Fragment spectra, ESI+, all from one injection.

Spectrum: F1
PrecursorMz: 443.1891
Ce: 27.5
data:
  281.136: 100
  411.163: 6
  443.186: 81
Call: Unassigned.

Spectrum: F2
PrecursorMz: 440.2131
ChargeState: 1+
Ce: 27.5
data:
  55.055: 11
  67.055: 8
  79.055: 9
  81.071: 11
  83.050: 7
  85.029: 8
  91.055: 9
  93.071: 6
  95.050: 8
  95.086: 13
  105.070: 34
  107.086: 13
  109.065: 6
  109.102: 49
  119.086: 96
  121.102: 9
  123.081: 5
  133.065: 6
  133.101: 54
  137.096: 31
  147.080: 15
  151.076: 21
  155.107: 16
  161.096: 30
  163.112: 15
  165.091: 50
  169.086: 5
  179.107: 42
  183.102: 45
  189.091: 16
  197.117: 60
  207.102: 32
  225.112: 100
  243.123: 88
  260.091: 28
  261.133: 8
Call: Main product ions: 243.123 C12H19O5+, 225.112 C12H17O4+, 197.117 C11H17O3+, 165.091 C10H13O2+, 133.101 C10H13+, 119.086 C9H11+. C18H34NO11+; most likely C18H30O11 as [M+NH4]+. No structure assigned.

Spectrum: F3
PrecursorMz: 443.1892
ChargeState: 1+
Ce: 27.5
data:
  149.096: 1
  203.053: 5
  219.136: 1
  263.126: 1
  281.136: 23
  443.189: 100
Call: Fragments: 281.136 C13H22NaO5+, 263.126 C13H20NaO4+, 219.136 C12H20NaO2+, 203.053 C6H12NaO6+. C19H32NaO10+; most likely C19H32O10 as [M+Na]+. No structure assigned.

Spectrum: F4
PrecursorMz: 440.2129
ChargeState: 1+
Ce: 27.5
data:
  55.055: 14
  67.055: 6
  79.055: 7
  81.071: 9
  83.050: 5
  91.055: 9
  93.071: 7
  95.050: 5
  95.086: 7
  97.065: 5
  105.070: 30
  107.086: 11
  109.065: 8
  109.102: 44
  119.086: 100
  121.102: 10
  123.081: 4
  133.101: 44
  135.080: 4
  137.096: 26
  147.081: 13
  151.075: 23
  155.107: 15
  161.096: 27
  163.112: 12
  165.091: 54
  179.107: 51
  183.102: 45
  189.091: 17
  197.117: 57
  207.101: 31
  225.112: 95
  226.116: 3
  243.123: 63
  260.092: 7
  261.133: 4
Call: Assigned ions: 243.123 C12H19O5+, 225.112 C12H17O4+, 197.117 C11H17O3+, 179.107 C11H15O2+, 165.091 C10H13O2+, 119.086 C9H11+. C18H34NO11+; most likely C18H30O11 as [M+NH4]+. No structure assigned.

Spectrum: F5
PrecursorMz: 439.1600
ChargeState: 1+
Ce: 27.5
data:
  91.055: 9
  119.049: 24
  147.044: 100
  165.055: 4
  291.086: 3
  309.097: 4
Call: Fragments: 147.044 C9H7O2+, 119.049 C8H7O+, 91.055 C7H7+. Composition C21H27O10+; not identified further. Likely class: Cinnamic acids and derivatives.

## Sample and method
Species named by the depositors: Bergenia purpurascens
MS platform: Q Exactive
Data set: Reference metabolome of Bergenia purpurascens, several tissues, redundant spectra removed
